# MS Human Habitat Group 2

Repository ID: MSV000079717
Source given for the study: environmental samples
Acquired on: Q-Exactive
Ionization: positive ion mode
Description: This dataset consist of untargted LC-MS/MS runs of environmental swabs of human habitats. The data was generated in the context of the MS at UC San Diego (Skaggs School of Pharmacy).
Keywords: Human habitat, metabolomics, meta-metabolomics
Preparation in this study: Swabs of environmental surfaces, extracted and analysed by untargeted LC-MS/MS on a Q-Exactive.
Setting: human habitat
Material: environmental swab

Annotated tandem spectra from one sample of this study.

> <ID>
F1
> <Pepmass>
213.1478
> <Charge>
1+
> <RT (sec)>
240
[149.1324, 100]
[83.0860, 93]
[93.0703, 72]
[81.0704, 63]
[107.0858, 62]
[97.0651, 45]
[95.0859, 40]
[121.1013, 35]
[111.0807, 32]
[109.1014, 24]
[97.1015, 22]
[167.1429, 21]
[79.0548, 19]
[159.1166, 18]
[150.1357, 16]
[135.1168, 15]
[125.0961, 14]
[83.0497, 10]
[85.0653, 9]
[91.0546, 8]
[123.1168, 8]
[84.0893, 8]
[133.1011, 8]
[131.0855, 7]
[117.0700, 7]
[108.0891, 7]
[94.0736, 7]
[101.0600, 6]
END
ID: The ion is C12H21O3+.
Peak formulas, by exact mass: 167.1429 C11H19O+ (CH2O2 lost); 159.1166 C12H15+ (3 H2O lost); 149.1324 C11H17+ (CH2O2 + H2O lost); 135.1168 C10H15+ (C2H6O3 lost); 133.1011 C10H13+ (C2H8O3 lost); 131.0855 C10H11+ (C2H10O3 lost); 123.1168 C9H15+ (C3H6O3 lost); 121.1013 C9H13+ (C3H8O3 lost); 117.0700 C9H9+ (C3H12O3 lost); 111.0807 C7H11O+ (C5H10O2 lost); 109.1014 C8H13+ (C4H8O3 lost); 107.0858 C8H11+ (C4H10O3 lost); 101.0600 C5H9O2+ (C7H12O lost); 97.1015 C7H13+ (C5H8O3 lost); 97.0651 C6H9O+ (C6H12O2 lost); 95.0859 C7H11+ (C5H10O3 lost); 93.0703 C7H9+ (C5H12O3 lost); 91.0546 C7H7+ (C5H14O3 lost); 85.0653 C5H9O+ (C7H12O2 lost); 83.0860 C6H11+ (C6H10O3 lost); 83.0497 C5H7O+ (C7H14O2 lost); 81.0704 C6H9+ (C6H12O3 lost); 79.0548 C6H7+ (C6H14O3 lost)

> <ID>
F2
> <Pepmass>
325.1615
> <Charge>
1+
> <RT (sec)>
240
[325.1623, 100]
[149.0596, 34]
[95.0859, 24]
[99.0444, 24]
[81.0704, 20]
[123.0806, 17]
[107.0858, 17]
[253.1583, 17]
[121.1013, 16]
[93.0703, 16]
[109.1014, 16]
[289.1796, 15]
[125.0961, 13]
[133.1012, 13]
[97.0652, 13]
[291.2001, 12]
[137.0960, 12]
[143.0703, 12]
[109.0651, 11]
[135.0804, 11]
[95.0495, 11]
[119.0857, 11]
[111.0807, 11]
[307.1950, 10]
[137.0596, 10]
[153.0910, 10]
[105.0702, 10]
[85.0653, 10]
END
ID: The ion is C15H26NaO6+. Another ion of the same compound would help confirm this.
Peak formulas, by exact mass: 325.1623 C15H26NaO6+ precursor; 153.0910 C9H13O2+ (C6H13NaO4 lost); 149.0596 C9H9O2+ (C6H17NaO4 lost); 143.0703 C7H11O3+ (C8H15NaO3 lost); 137.0960 C9H13O+ (C6H13NaO5 lost); 137.0596 C8H9O2+ (C7H17NaO4 lost); 135.0804 C9H11O+ (C6H15NaO5 lost); 133.1012 C10H13+ (C5H13NaO6 lost); 121.1013 C9H13+; 119.0857 C9H11+; 111.0807 C7H11O+; 109.1014 C8H13+; 109.0651 C7H9O+; 107.0858 C8H11+; 105.0702 C8H9+; 99.0444 C5H7O2+; 97.0652 C6H9O+; 95.0859 C7H11+; 95.0495 C6H7O+; 93.0703 C7H9+; 85.0653 C5H9O+; 81.0704 C6H9+

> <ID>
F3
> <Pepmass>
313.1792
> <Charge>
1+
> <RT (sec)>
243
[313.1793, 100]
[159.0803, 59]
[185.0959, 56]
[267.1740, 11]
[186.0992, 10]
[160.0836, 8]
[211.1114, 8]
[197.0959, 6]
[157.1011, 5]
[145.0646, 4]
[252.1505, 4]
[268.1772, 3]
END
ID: The ion is C20H25O3+. Class: Prenol lipids.
Peak formulas, by exact mass: 313.1793 C20H25O3+ precursor; 267.1740 C19H23O+ (CH2O2 lost); 211.1114 C15H15O+ (C5H10O2 lost); 197.0959 C14H13O+ (C6H12O2 lost); 185.0959 C13H13O+ (C7H12O2 lost); 159.0803 C11H11O+ (C9H14O2 lost); 157.1011 C12H13+ (C8H12O3 lost); 145.0646 C10H9O+ (C10H16O2 lost)

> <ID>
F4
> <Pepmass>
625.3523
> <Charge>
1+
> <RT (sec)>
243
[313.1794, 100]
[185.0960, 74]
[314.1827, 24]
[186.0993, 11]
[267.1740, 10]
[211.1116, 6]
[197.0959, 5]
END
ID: The ion is C40H49O6+.
Peak formulas, by exact mass: 313.1794 C20H25O3+; 267.1740 C19H23O+; 211.1116 C15H15O+; 197.0959 C14H13O+; 185.0960 C13H13O+

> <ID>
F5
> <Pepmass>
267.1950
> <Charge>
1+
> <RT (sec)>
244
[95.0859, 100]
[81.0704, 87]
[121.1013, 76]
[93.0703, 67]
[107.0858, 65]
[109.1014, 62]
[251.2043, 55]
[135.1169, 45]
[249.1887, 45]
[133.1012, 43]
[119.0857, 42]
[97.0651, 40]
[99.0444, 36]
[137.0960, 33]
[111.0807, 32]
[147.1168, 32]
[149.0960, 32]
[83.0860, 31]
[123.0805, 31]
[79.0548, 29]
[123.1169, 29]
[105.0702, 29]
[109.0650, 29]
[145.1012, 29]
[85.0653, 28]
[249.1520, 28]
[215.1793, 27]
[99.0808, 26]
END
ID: The ion is C16H27O3+.
Peak formulas, by exact mass: 149.0960 C10H13O+ (C6H14O2 lost); 147.1168 C11H15+ (C5H12O3 lost); 145.1012 C11H13+ (C5H14O3 lost); 137.0960 C9H13O+ (C7H14O2 lost); 135.1169 C10H15+ (C6H12O3 lost); 133.1012 C10H13+ (C6H14O3 lost); 123.1169 C9H15+ (C7H12O3 lost); 121.1013 C9H13+ (C7H14O3 lost); 119.0857 C9H11+ (C7H16O3 lost); 111.0807 C7H11O+ (C9H16O2 lost); 109.1014 C8H13+ (C8H14O3 lost); 109.0650 C7H9O+ (C9H18O2 lost); 107.0858 C8H11+ (C8H16O3 lost); 105.0702 C8H9+ (C8H18O3 lost); 99.0808 C6H11O+ (C10H16O2 lost); 99.0444 C5H7O2+ (C11H20O lost); 97.0651 C6H9O+ (C10H18O2 lost); 95.0859 C7H11+ (C9H16O3 lost); 93.0703 C7H9+ (C9H18O3 lost); 85.0653 C5H9O+ (C11H18O2 lost); 83.0860 C6H11+ (C10H16O3 lost); 81.0704 C6H9+ (C10H18O3 lost); 79.0548 C6H7+ (C10H20O3 lost)

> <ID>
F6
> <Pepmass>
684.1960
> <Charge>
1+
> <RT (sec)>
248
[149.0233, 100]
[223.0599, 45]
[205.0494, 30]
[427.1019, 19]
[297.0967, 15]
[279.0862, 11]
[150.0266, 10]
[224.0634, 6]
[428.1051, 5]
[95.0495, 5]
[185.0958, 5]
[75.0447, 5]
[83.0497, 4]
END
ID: Ion C33H34NO15+, likely [M+NH4]+ of C33H30O15; structure open.
Peak formulas, by exact mass: 427.1019 C22H19O9+; 297.0967 C14H17O7+; 279.0862 C14H15O6+; 223.0599 C11H11O5+; 205.0494 C11H9O4+; 185.0958 C13H13O+; 149.0233 C8H5O3+; 95.0495 C6H7O+; 83.0497 C5H7O+; 75.0447 C3H7O2+
Ranked candidates for C33H30O15 [M+NH4]+: O=C(O)c1ccccc1C(=O)OCC(O)COC(=O)c1ccccc1C(=O)OCC(O)COC(=O)c1ccccc1C(=O)OCC1CO1 (in silico) 0.15; none of these 0.85

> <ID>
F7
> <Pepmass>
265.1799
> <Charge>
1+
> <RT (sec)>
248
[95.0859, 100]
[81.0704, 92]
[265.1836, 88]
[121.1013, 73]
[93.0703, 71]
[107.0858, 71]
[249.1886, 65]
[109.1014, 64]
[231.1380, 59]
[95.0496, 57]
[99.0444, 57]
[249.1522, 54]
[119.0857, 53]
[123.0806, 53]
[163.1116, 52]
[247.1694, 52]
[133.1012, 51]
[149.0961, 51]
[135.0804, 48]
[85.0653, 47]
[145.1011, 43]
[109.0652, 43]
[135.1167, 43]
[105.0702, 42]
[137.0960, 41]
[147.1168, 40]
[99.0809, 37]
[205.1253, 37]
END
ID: Level 3: related to the [M+H]+ ion of 4,4a-Dimethyl-6-prop-1-en-2-yl-1,3,4,5,6,7-hexahydronaphthalen-2-one, C=C(C)C1CC=C2CC(=O)CC(C)C2(C)C1, with +CH2O2 (+46.0055 Da). Likely C16H24O3, observed as [M+H]+. The link is tentative.
Peak formulas, by exact mass: 247.1694 C16H23O2+ (H2O lost); 163.1116 C11H15O+ (C5H10O2 lost); 149.0961 C10H13O+ (C6H12O2 lost); 145.1011 C11H13+ (C5H12O3 lost); 137.0960 C9H13O+ (C7H12O2 lost); 135.1167 C10H15+ (C6H10O3 lost); 135.0804 C9H11O+ (C7H14O2 lost); 133.1012 C10H13+ (C6H12O3 lost); 121.1013 C9H13+ (C7H12O3 lost); 119.0857 C9H11+ (C7H14O3 lost); 109.1014 C8H13+ (C8H12O3 lost); 109.0652 C7H9O+ (C9H16O2 lost); 107.0858 C8H11+ (C8H14O3 lost); 105.0702 C8H9+ (C8H16O3 lost); 99.0444 C5H7O2+ (C11H18O lost); 95.0859 C7H11+ (C9H14O3 lost); 95.0496 C6H7O+ (C10H18O2 lost); 93.0703 C7H9+ (C9H16O3 lost); 81.0704 C6H9+ (C10H16O3 lost)

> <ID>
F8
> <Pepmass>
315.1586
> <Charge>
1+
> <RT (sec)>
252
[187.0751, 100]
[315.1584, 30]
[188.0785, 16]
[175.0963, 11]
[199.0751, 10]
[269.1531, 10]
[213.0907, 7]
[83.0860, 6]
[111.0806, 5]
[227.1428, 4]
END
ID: The ion is C19H23O4+.
Peak formulas, by exact mass: 315.1584 C19H23O4+ precursor; 269.1531 C18H21O2+ (CH2O2 lost); 227.1428 C16H19O+ (C3H4O3 lost); 213.0907 C14H13O2+ (C5H10O2 lost); 199.0751 C13H11O2+ (C6H12O2 lost); 187.0751 C12H11O2+ (C7H12O2 lost); 175.0963 C8H15O4+ (C11H8 lost); 111.0806 C7H11O+; 83.0860 C6H11+

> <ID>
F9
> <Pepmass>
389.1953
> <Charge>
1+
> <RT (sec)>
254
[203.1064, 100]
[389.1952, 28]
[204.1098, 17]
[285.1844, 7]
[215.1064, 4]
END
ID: Best ion formula, uncertain: C22H29O6+. Another ion of the same compound would help confirm this.
Peak formulas, by exact mass: 389.1952 C22H29O6+ precursor; 285.1844 C19H25O2+ (C3H4O4 lost); 215.1064 C14H15O2+ (C8H14O4 lost); 203.1064 C13H15O2+ (C9H14O4 lost)

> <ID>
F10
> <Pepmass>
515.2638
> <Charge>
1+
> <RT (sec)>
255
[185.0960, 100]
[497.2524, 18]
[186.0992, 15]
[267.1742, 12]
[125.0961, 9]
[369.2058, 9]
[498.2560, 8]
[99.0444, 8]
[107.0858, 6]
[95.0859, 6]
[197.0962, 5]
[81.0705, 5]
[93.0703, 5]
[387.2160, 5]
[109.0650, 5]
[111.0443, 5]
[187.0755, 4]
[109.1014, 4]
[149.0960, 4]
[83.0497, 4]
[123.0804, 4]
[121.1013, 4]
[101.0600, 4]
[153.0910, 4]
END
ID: Best ion formula, uncertain: C29H39O8+.
Peak formulas, by exact mass: 497.2524 C29H37O7+ (H2O lost); 387.2160 C23H31O5+ (C6H8O3 lost); 369.2058 C23H29O4+ (C6H10O4 lost); 267.1742 C19H23O+; 197.0962 C14H13O+; 187.0755 C12H11O2+; 185.0960 C13H13O+; 153.0910 C9H13O2+; 149.0960 C10H13O+; 121.1013 C9H13+; 111.0443 C6H7O2+; 109.1014 C8H13+; 109.0650 C7H9O+; 107.0858 C8H11+; 101.0600 C5H9O2+; 99.0444 C5H7O2+; 95.0859 C7H11+; 93.0703 C7H9+; 83.0497 C5H7O+; 81.0705 C6H9+

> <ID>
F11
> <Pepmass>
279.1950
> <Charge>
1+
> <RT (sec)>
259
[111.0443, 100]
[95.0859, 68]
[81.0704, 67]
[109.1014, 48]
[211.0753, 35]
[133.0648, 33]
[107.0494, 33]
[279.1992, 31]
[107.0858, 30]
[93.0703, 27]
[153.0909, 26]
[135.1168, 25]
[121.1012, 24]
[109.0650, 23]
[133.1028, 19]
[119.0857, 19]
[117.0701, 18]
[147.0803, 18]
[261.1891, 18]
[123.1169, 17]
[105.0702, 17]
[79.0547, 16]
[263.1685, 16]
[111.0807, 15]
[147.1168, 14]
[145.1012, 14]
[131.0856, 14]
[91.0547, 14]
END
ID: The ion is C17H27O3+.
Peak formulas, by exact mass: 153.0909 C9H13O2+ (C8H14O lost); 147.1168 C11H15+ (C6H12O3 lost); 147.0803 C10H11O+ (C7H16O2 lost); 145.1012 C11H13+ (C6H14O3 lost); 135.1168 C10H15+ (C7H12O3 lost); 133.0648 C9H9O+ (C8H18O2 lost); 131.0856 C10H11+ (C7H16O3 lost); 123.1169 C9H15+ (C8H12O3 lost); 121.1012 C9H13+ (C8H14O3 lost); 119.0857 C9H11+ (C8H16O3 lost); 117.0701 C9H9+ (C8H18O3 lost); 111.0807 C7H11O+ (C10H16O2 lost); 111.0443 C6H7O2+ (C11H20O lost); 109.1014 C8H13+ (C9H14O3 lost); 109.0650 C7H9O+ (C10H18O2 lost); 107.0858 C8H11+ (C9H16O3 lost); 107.0494 C7H7O+ (C10H20O2 lost); 105.0702 C8H9+ (C9H18O3 lost); 95.0859 C7H11+ (C10H16O3 lost); 93.0703 C7H9+ (C10H18O3 lost); 91.0547 C7H7+ (C10H20O3 lost); 81.0704 C6H9+ (C11H18O3 lost); 79.0547 C6H7+
Ranked candidates for C17H26O3 [M+H]+: Panaxytriol, C=CC(O)C#CC#CCC(O)C(O)CCCCCCC 0.06; 11-(4-hydroxyphenyl)undecanoic acid, O=C(O)CCCCCCCCCCc1ccc(O)cc1 0.05; none of these 0.89

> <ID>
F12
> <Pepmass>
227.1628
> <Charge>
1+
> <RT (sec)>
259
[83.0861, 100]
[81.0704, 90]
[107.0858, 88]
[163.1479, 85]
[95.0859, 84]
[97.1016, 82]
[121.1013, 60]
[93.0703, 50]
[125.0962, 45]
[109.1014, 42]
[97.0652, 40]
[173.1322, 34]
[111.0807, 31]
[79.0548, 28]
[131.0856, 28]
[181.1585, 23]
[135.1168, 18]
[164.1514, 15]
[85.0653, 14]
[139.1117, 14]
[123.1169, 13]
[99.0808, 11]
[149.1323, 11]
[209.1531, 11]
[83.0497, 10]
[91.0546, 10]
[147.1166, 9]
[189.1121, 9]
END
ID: Putatively Brassylic acid (C13H24O4, [M+H-H2O]+): O=C(O)CCCCCCCCCCCC(=O)O Branching and double-bond position are not determined by this spectrum. Compound class: Fatty Acyls.
Peak formulas, by exact mass: 209.1531 C13H21O2+ (H2O lost); 181.1585 C12H21O+ (CH2O2 lost); 173.1322 C13H17+ (3 H2O lost); 163.1479 C12H19+ (CH2O2 + H2O lost); 149.1323 C11H17+ (C2H6O3 lost); 147.1166 C11H15+ (C2H8O3 lost); 139.1117 C9H15O+ (C4H8O2 lost); 135.1168 C10H15+ (C3H8O3 lost); 131.0856 C10H11+ (C3H12O3 lost); 123.1169 C9H15+ (C4H8O3 lost); 121.1013 C9H13+ (C4H10O3 lost); 111.0807 C7H11O+ (C6H12O2 lost); 109.1014 C8H13+ (C5H10O3 lost); 107.0858 C8H11+ (C5H12O3 lost); 99.0808 C6H11O+ (C7H12O2 lost); 97.1016 C7H13+ (C6H10O3 lost); 97.0652 C6H9O+ (C7H14O2 lost); 95.0859 C7H11+ (C6H12O3 lost); 93.0703 C7H9+ (C6H14O3 lost); 91.0546 C7H7+ (C6H16O3 lost); 85.0653 C5H9O+ (C8H14O2 lost); 83.0861 C6H11+ (C7H12O3 lost); 83.0497 C5H7O+ (C8H16O2 lost); 81.0704 C6H9+ (C7H14O3 lost); 79.0548 C6H7+ (C7H16O3 lost)

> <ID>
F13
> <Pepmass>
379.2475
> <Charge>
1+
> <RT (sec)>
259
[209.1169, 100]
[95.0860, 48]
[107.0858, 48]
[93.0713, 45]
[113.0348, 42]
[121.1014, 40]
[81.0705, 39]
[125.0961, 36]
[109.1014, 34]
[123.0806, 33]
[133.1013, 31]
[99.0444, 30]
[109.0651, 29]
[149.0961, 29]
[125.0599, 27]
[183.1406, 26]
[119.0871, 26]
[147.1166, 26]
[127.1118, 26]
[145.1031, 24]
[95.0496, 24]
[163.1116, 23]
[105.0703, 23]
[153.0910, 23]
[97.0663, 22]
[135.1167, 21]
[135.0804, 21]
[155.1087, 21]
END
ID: Ion C22H35O5+, likely [M+H]+ of C22H34O5; structure open.
Peak formulas, by exact mass: 209.1169 C12H17O3+ (C10H18O2 lost); 163.1116 C11H15O+; 153.0910 C9H13O2+; 149.0961 C10H13O+; 147.1166 C11H15+; 135.1167 C10H15+; 135.0804 C9H11O+; 133.1013 C10H13+; 127.1118 C8H15O+; 125.0599 C7H9O2+; 121.1014 C9H13+; 109.1014 C8H13+; 109.0651 C7H9O+; 107.0858 C8H11+; 105.0703 C8H9+; 99.0444 C5H7O2+; 95.0860 C7H11+; 95.0496 C6H7O+; 81.0705 C6H9+

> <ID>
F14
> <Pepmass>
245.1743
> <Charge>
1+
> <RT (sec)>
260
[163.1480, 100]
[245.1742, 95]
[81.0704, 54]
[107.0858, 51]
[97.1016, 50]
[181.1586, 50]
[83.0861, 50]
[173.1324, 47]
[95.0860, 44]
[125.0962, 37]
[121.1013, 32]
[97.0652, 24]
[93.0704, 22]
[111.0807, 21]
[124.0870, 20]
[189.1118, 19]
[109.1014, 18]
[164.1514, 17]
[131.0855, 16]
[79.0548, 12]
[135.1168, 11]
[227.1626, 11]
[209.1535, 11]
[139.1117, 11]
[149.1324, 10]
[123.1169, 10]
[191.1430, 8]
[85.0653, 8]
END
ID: Level 3: C13H24O4 | [M+H]+ | Brassylic acid or isomer | O=C(O)CCCCCCCCCCCC(=O)O Shorthand FA 13:1;O2. The spectrum does not place double bonds or branches. Class: Lipids and lipid-like molecules > Fatty Acyls.
Peak formulas, by exact mass: 245.1742 C13H25O4+ precursor; 209.1535 C13H21O2+ (2 H2O lost); 191.1430 C13H19O+ (3 H2O lost); 181.1586 C12H21O+ (CH2O2 + H2O lost); 173.1324 C13H17+ (H8O4 lost); 163.1480 C12H19+ (CH6O4 lost); 149.1324 C11H17+ (C2H8O4 lost); 139.1117 C9H15O+ (C4H10O3 lost); 135.1168 C10H15+ (C3H10O4 lost); 131.0855 C10H11+ (C3H14O4 lost); 123.1169 C9H15+ (C4H10O4 lost); 121.1013 C9H13+ (C4H12O4 lost); 111.0807 C7H11O+ (C6H14O3 lost); 109.1014 C8H13+ (C5H12O4 lost); 107.0858 C8H11+ (C5H14O4 lost); 97.1016 C7H13+ (C6H12O4 lost); 97.0652 C6H9O+ (C7H16O3 lost); 95.0860 C7H11+ (C6H14O4 lost); 93.0704 C7H9+ (C6H16O4 lost); 85.0653 C5H9O+ (C8H16O3 lost); 83.0861 C6H11+ (C7H14O4 lost); 81.0704 C6H9+ (C7H16O4 lost); 79.0548 C6H7+ (C7H18O4 lost)

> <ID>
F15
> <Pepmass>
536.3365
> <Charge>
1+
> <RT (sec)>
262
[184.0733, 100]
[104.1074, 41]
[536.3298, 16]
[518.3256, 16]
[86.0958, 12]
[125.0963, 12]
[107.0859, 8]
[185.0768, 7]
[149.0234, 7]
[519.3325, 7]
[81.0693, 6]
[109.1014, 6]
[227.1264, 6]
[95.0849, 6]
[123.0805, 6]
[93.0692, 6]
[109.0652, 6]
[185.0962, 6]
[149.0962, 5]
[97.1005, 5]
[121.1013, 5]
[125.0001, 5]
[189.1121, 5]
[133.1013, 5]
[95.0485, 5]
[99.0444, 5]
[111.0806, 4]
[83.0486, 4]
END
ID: The ion is C26H51NO8P+. Class: Glycerophospholipids.
Peak formulas, by exact mass: 536.3298 C26H51NO8P+ precursor; 518.3256 C26H49NO7P+ (H2O lost); 189.1121 C9H17O4+; 185.0962 C13H13O+; 184.0733 C5H15NO4P+; 149.0962 C10H13O+; 149.0234 C8H5O3+; 133.1013 C10H13+; 125.0001 C2H6O4P+; 121.1013 C9H13+; 111.0806 C7H11O+; 109.1014 C8H13+; 109.0652 C7H9O+; 107.0859 C8H11+; 104.1074 C5H14NO+; 99.0444 C5H7O2+; 97.1005 C7H13+; 95.0849 C7H11+; 95.0485 C6H7O+; 93.0692 C7H9+; 86.0958 C5H12N+; 83.0486 C5H7O+; 81.0693 C6H9+

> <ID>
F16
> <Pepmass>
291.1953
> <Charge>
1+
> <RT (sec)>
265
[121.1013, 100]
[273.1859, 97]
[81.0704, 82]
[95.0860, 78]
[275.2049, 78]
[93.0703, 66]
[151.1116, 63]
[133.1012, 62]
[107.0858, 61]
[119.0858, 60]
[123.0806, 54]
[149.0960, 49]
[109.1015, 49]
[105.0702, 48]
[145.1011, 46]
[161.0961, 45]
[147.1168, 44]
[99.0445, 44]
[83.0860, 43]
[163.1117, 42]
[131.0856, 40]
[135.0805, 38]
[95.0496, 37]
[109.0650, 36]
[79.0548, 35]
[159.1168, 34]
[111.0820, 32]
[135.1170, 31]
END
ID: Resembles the [M+H]+ spectrum of 6-Oxocativic acid (CC1=CC(=O)C2C(C)(C)CCCC2(C)C1CCC(C)CC(=O)O, m/z 321.2424); the precursor differs by -C2H6. So [M+H]+ of C18H26O3. The link is tentative.
Peak formulas, by exact mass: 273.1859 C18H25O2+ (H2O lost); 163.1117 C11H15O+ (C7H12O2 lost); 159.1168 C12H15+ (C6H12O3 lost); 151.1116 C10H15O+ (C8H12O2 lost); 149.0960 C10H13O+ (C8H14O2 lost); 147.1168 C11H15+ (C7H12O3 lost); 145.1011 C11H13+ (C7H14O3 lost); 135.1170 C10H15+ (C8H12O3 lost); 135.0805 C9H11O+ (C9H16O2 lost); 133.1012 C10H13+ (C8H14O3 lost); 131.0856 C10H11+ (C8H16O3 lost); 121.1013 C9H13+ (C9H14O3 lost); 119.0858 C9H11+ (C9H16O3 lost); 109.1015 C8H13+ (C10H14O3 lost); 109.0650 C7H9O+ (C11H18O2 lost); 107.0858 C8H11+ (C10H16O3 lost); 105.0702 C8H9+ (C10H18O3 lost); 95.0860 C7H11+ (C11H16O3 lost); 93.0703 C7H9+ (C11H18O3 lost); 83.0860 C6H11+; 81.0704 C6H9+; 79.0548 C6H7+

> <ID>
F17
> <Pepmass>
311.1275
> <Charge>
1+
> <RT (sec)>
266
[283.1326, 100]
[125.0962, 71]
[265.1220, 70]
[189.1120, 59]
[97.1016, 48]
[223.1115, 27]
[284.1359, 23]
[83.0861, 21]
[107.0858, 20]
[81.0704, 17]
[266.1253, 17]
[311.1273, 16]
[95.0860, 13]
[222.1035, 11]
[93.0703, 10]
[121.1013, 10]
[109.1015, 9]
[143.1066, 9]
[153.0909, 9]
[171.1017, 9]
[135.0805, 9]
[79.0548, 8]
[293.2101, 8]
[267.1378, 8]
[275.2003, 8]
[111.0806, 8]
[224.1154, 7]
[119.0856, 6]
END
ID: Best ion formula, uncertain: C19H19O4+.
Peak formulas, by exact mass: 311.1273 C19H19O4+ precursor; 283.1326 C18H19O3+ (CO lost); 267.1378 C18H19O2+ (CO2 lost); 265.1220 C18H17O2+ (CH2O2 lost); 223.1115 C16H15O+ (C3H4O3 lost); 222.1035 C16H14O+•; 153.0909 C9H13O2+ (C10H6O2 lost); 135.0805 C9H11O+ (C10H8O3 lost); 121.1013 C9H13+ (C10H6O4 lost); 119.0856 C9H11+ (C10H8O4 lost); 111.0806 C7H11O+; 109.1015 C8H13+; 107.0858 C8H11+; 97.1016 C7H13+; 95.0860 C7H11+; 93.0703 C7H9+; 83.0861 C6H11+; 81.0704 C6H9+; 79.0548 C6H7+

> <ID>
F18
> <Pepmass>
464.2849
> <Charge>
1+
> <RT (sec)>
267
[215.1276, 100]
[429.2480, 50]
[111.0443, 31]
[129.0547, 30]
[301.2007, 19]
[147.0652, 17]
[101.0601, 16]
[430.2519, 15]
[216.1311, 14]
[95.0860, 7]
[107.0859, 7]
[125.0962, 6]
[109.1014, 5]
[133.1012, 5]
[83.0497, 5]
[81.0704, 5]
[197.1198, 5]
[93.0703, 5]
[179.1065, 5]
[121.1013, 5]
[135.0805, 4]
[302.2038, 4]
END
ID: Ion C22H42NO9+, likely [M+NH4]+ of C22H38O9; structure open. Class: Carboxylic acids and derivatives.
Peak formulas, by exact mass: 429.2480 C22H37O8+ (H2O + NH3 lost); 301.2007 C16H29O5+ (C6H13NO4 lost); 215.1276 C11H19O4+; 179.1065 C11H15O2+; 147.0652 C6H11O4+; 135.0805 C9H11O+; 133.1012 C10H13+; 129.0547 C6H9O3+; 121.1013 C9H13+; 111.0443 C6H7O2+; 109.1014 C8H13+; 107.0859 C8H11+; 101.0601 C5H9O2+; 95.0860 C7H11+; 93.0703 C7H9+; 83.0497 C5H7O+; 81.0704 C6H9+

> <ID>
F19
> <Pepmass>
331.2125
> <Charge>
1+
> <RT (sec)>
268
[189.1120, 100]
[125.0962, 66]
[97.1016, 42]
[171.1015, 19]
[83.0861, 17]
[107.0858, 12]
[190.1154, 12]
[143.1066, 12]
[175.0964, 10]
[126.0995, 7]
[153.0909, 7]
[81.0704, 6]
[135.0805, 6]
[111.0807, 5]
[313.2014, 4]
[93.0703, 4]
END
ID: Best ion formula, uncertain: C17H31O6+. Another ion of the same compound would help confirm this.
Peak formulas, by exact mass: 313.2014 C17H29O5+ (H2O lost); 189.1120 C9H17O4+ (C8H14O2 lost); 175.0964 C8H15O4+ (C9H16O2 lost); 171.1015 C9H15O3+ (C8H16O3 lost); 153.0909 C9H13O2+ (C8H18O4 lost); 143.1066 C8H15O2+ (C9H16O4 lost); 135.0805 C9H11O+ (C8H20O5 lost); 111.0807 C7H11O+; 107.0858 C8H11+; 97.1016 C7H13+; 93.0703 C7H9+; 83.0861 C6H11+; 81.0704 C6H9+

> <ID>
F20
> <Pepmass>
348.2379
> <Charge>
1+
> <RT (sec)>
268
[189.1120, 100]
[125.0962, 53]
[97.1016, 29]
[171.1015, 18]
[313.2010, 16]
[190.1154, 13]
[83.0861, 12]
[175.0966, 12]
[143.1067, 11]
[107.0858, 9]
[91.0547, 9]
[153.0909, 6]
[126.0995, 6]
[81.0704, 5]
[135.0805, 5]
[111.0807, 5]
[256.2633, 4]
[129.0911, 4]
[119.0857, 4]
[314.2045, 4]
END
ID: Ion C17H34NO6+, likely [M+NH4]+ of C17H30O6; structure open. Class: Fatty Acyls.
Peak formulas, by exact mass: 313.2010 C17H29O5+ (H2O + NH3 lost); 189.1120 C9H17O4+ (C8H17NO2 lost); 175.0966 C8H15O4+ (C9H19NO2 lost); 171.1015 C9H15O3+ (C8H19NO3 lost); 153.0909 C9H13O2+ (C8H21NO4 lost); 143.1067 C8H15O2+; 135.0805 C9H11O+; 129.0911 C7H13O2+; 119.0857 C9H11+; 111.0807 C7H11O+; 107.0858 C8H11+; 97.1016 C7H13+; 91.0547 C7H7+; 83.0861 C6H11+; 81.0704 C6H9+

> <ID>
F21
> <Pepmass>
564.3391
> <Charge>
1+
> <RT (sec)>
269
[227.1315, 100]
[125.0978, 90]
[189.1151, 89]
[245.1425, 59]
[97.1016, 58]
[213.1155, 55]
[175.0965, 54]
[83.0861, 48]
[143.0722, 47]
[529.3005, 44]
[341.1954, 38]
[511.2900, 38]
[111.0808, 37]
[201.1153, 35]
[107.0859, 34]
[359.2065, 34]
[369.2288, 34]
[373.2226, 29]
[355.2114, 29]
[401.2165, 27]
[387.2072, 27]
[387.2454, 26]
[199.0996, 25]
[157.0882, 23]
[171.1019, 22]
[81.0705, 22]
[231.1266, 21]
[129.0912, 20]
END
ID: The ion is C27H50NO11+.
Peak formulas, by exact mass: 529.3005 C27H45O10+ (H2O + NH3 lost); 511.2900 C27H43O9+ (2 H2O + NH3 lost); 401.2165 C20H33O8+ (C7H17NO3 lost); 373.2226 C19H33O7+ (C8H17NO4 lost); 369.2288 C20H33O6+ (C7H17NO5 lost); 359.2065 C18H31O7+; 355.2114 C19H31O6+; 341.1954 C18H29O6+; 245.1425 C15H19NO2+•; 231.1266 C14H17NO2+•; 227.1315 C15H17NO+•; 213.1155 C14H15NO+•; 201.1153 C13H15NO+•; 199.0996 C13H13NO+•; 189.1151 C12H15NO+•; 175.0965 C8H15O4+; 171.1019 C9H15O3+; 157.0882 C11H11N+•; 129.0912 C7H13O2+; 111.0808 C7H11O+; 107.0859 C8H11+; 97.1016 C7H13+; 83.0861 C6H11+; 81.0705 C6H9+

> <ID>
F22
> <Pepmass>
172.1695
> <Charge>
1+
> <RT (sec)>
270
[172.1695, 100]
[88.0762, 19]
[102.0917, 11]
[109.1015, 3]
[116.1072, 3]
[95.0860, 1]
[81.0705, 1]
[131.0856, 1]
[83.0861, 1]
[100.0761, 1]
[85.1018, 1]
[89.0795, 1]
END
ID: Ion C10H22NO+, likely [M+H]+ of C10H21NO; structure open.
Peak formulas, by exact mass: 172.1695 C10H22NO+ precursor; 116.1072 C6H14NO+ (C4H8 lost); 109.1015 C8H13+ (C2H9NO lost); 102.0917 C5H12NO+ (C5H10 lost); 100.0761 C5H10NO+ (C5H12 lost); 95.0860 C7H11+ (C3H11NO lost); 88.0762 C4H10NO+ (C6H12 lost); 85.1018 C6H13+ (C4H9NO lost); 83.0861 C6H11+ (C4H11NO lost); 81.0705 C6H9+ (C4H13NO lost)
Ranked candidates for C10H21NO [M+H]+: Decanamide, CCCCCCCCCC(N)=O 0.20; none of these 0.80
